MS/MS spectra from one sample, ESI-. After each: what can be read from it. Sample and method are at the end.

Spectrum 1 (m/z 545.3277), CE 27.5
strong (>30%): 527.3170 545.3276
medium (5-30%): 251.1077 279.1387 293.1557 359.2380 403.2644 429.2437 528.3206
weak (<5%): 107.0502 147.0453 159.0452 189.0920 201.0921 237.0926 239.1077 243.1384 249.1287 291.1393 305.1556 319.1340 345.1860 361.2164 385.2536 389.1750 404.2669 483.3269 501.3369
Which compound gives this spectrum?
Ion formula probably C35H45O5-.
Annotated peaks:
m/z 545.3276 C35H45O5- precursor
m/z 527.3170 C35H43O4- loss of H2O
m/z 501.3369 C34H45O3- loss of CO2
m/z 429.2437 C29H33O3- loss of C6H12O2
m/z 403.2644 C28H35O2- loss of C7H10O3
m/z 359.2380 C26H31O- loss of C9H14O4
m/z 319.1340 C21H19O3-
m/z 305.1556 C21H21O2-
m/z 293.1557 C20H21O2-
m/z 291.1393 C20H19O2-
m/z 279.1387 C19H19O2-
m/z 251.1077 C17H15O2-
m/z 239.1077 C16H15O2-
m/z 237.0926 C16H13O2-
m/z 201.0921 C13H13O2-
m/z 159.0452 C10H7O2-

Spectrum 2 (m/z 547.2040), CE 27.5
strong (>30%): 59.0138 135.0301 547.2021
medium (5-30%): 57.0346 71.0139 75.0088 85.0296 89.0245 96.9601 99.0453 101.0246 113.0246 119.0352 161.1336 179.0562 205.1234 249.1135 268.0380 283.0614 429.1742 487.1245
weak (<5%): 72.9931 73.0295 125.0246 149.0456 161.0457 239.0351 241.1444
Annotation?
Ion C24H35O14-, likely [M-H]- of C24H36O14; structure open.
Annotated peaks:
m/z 547.2021 C24H35O14- precursor
m/z 283.0614 C16H11O5-
m/z 268.0380 C15H8O5-•
m/z 249.1135 C14H17O4-
m/z 241.1444 C13H21O4-
m/z 205.1234 C13H17O2-
m/z 179.0562 C6H11O6-
m/z 161.1336 C12H17-
m/z 135.0301 C4H7O5-
m/z 125.0246 C6H5O3-
m/z 119.0352 C4H7O4-
m/z 113.0246 C5H5O3-
m/z 101.0246 C4H5O3-
m/z 99.0453 C5H7O2-
m/z 89.0245 C3H5O3-
m/z 85.0296 C4H5O2-
m/z 75.0088 C2H3O3-
m/z 73.0295 C3H5O2-
m/z 72.9931 C2HO3-
m/z 71.0139 C3H3O2-
m/z 59.0138 C2H3O2-
m/z 57.0346 C3H5O-

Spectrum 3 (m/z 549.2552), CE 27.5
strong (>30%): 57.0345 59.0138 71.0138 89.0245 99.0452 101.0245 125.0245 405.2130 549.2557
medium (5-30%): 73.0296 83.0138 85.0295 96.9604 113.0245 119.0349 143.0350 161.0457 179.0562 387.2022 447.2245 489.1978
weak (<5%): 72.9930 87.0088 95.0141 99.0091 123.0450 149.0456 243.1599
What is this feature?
Ion C25H41O13-, likely [M-H]- of C25H42O13; structure open.
Annotated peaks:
m/z 549.2557 C25H41O13- precursor
m/z 489.1978 C22H33O12- loss of C3H8O
m/z 447.2245 C21H35O10- loss of C4H6O3
m/z 405.2130 C19H33O9- loss of C6H8O4
m/z 387.2022 C19H31O8- loss of C6H10O5
m/z 243.1599 C13H23O4-
m/z 179.0562 C6H11O6-
m/z 161.0457 C6H9O5-
m/z 143.0350 C6H7O4-
m/z 125.0245 C6H5O3-
m/z 119.0349 C4H7O4-
m/z 113.0245 C5H5O3-
m/z 101.0245 C4H5O3-
m/z 99.0452 C5H7O2-
m/z 99.0091 C4H3O3-
m/z 95.0141 C5H3O2-
m/z 89.0245 C3H5O3-
m/z 85.0295 C4H5O2-
m/z 83.0138 C4H3O2-
m/z 73.0296 C3H5O2-
m/z 71.0138 C3H3O2-
m/z 59.0138 C2H3O2-
m/z 57.0345 C3H5O-

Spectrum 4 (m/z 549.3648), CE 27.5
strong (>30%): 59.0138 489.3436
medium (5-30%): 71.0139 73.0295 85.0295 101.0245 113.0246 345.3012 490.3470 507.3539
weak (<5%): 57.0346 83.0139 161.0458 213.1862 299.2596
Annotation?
Composition C28H53O10-; not identified further.
Annotated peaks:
m/z 507.3539 C26H51O9- loss of C2H2O
m/z 489.3436 C26H49O8- loss of C2H4O2
m/z 345.3012 C20H41O4-
m/z 113.0246 C5H5O3-
m/z 101.0245 C4H5O3-
m/z 85.0295 C4H5O2-
m/z 83.0139 C4H3O2-
m/z 73.0295 C3H5O2-
m/z 71.0139 C3H3O2-
m/z 59.0138 C2H3O2-

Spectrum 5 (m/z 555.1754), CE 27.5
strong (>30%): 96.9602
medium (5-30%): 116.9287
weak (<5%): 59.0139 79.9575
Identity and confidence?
Unassigned.

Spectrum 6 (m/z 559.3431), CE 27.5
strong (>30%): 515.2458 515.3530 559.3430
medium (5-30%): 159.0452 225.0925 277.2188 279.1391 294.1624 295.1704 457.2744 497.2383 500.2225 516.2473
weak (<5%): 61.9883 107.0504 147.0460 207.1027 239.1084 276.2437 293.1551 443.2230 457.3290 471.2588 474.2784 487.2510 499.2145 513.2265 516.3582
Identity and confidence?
Not annotated.

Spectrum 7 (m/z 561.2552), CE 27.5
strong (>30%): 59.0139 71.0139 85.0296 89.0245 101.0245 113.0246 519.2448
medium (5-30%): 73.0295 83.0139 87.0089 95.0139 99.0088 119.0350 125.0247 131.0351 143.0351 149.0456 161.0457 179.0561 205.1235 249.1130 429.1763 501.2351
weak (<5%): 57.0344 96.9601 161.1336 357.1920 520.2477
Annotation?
Composition C26H41O13-; not identified further.
Annotated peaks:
m/z 519.2448 C24H39O12- loss of C2H2O
m/z 501.2351 C24H37O11- loss of C2H4O2
m/z 429.1763 C20H29O10- loss of C6H12O3
m/z 357.1920 C18H29O7-
m/z 249.1130 C14H17O4-
m/z 205.1235 C13H17O2-
m/z 179.0561 C6H11O6-
m/z 161.1336 C12H17-
m/z 161.0457 C6H9O5-
m/z 149.0456 C5H9O5-
m/z 143.0351 C6H7O4-
m/z 131.0351 C5H7O4-
m/z 125.0247 C6H5O3-
m/z 119.0350 C4H7O4-
m/z 113.0246 C5H5O3-
m/z 101.0245 C4H5O3-
m/z 99.0088 C4H3O3-
m/z 95.0139 C5H3O2-
m/z 89.0245 C3H5O3-
m/z 87.0089 C3H3O3-
m/z 85.0296 C4H5O2-
m/z 83.0139 C4H3O2-
m/z 73.0295 C3H5O2-
m/z 71.0139 C3H3O2-
m/z 59.0139 C2H3O2-
m/z 57.0344 C3H5O-

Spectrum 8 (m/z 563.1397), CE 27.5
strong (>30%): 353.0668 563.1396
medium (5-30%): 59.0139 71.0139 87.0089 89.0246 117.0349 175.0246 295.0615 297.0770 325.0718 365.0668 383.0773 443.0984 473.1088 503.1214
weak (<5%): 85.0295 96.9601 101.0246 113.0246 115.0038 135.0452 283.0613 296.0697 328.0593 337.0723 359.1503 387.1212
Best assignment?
Composition C26H27O14-; not identified further.
Annotated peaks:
m/z 563.1396 C26H27O14- precursor
m/z 503.1214 C24H23O12- loss of C2H4O2
m/z 473.1088 C23H21O11- loss of C3H6O3
m/z 443.0984 C22H19O10- loss of C4H8O4
m/z 383.0773 C20H15O8- loss of C6H12O6
m/z 365.0668 C20H13O7- loss of C6H14O7
m/z 359.1503 C20H23O6-
m/z 353.0668 C19H13O7-
m/z 337.0723 C19H13O6-
m/z 325.0718 C18H13O6-
m/z 297.0770 C17H13O5-
m/z 295.0615 C17H11O5-
m/z 283.0613 C16H11O5-
m/z 175.0246 C6H7O6-
m/z 135.0452 C8H7O2-
m/z 117.0349 C8H5O-
m/z 115.0038 C4H3O4-
m/z 113.0246 C5H5O3-
m/z 101.0246 C4H5O3-
m/z 89.0246 C3H5O3-
m/z 87.0089 C3H3O3-
m/z 85.0295 C4H5O2-
m/z 71.0139 C3H3O2-
m/z 59.0139 C2H3O2-

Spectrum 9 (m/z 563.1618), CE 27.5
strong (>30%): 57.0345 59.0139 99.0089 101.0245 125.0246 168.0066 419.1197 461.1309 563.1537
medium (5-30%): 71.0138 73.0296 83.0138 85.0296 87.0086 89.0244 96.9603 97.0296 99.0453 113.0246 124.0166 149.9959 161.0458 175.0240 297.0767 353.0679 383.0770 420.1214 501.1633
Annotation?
Unknown.

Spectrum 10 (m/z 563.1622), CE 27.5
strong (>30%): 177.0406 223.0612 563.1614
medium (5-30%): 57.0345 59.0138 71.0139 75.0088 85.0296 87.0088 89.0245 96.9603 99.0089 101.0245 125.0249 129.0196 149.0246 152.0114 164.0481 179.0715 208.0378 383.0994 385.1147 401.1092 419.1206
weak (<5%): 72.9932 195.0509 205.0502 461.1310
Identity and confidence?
Composition C23H31O16-; not identified further.
Annotated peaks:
m/z 563.1614 C23H31O16- precursor
m/z 461.1310 C19H25O13- loss of C4H6O3
m/z 419.1206 C17H23O12- loss of C6H8O4
m/z 401.1092 C17H21O11- loss of C6H10O5
m/z 385.1147 C17H21O10- loss of C6H10O6
m/z 383.0994 C17H19O10- loss of C6H12O6
m/z 223.0612 C11H11O5-
m/z 208.0378 C10H8O5-•
m/z 205.0502 C11H9O4-
m/z 195.0509 C6H11O7-
m/z 179.0715 C10H11O3-
m/z 177.0406 C6H9O6-
m/z 164.0481 C9H8O3-•
m/z 149.0246 C8H5O3-
m/z 129.0196 C5H5O4-
m/z 125.0249 C6H5O3-
m/z 101.0245 C4H5O3-
m/z 99.0089 C4H3O3-
m/z 89.0245 C3H5O3-
m/z 87.0088 C3H3O3-
m/z 85.0296 C4H5O2-
m/z 75.0088 C2H3O3-
m/z 72.9932 C2HO3-
m/z 71.0139 C3H3O2-
m/z 59.0138 C2H3O2-
m/z 57.0345 C3H5O-

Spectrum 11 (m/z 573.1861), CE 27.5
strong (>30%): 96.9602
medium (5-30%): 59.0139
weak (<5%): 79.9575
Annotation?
Not annotated.

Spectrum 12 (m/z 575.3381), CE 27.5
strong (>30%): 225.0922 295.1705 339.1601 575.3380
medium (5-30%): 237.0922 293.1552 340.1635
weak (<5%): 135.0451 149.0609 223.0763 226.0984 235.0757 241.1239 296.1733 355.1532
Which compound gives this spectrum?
Ion C36H47O6-, likely [M-H]- of C36H48O6; structure open.
Annotated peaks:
m/z 575.3380 C36H47O6- precursor
m/z 339.1601 C21H23O4-
m/z 295.1705 C20H23O2-
m/z 293.1552 C20H21O2-
m/z 237.0922 C16H13O2-
m/z 225.0922 C15H13O2-

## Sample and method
Species named by the depositors: Amorpha fruticosa
Mass spectrometer: Q Exactive
Study: Reference metabolome of Amorpha fruticosa, several tissues, redundant spectra removed
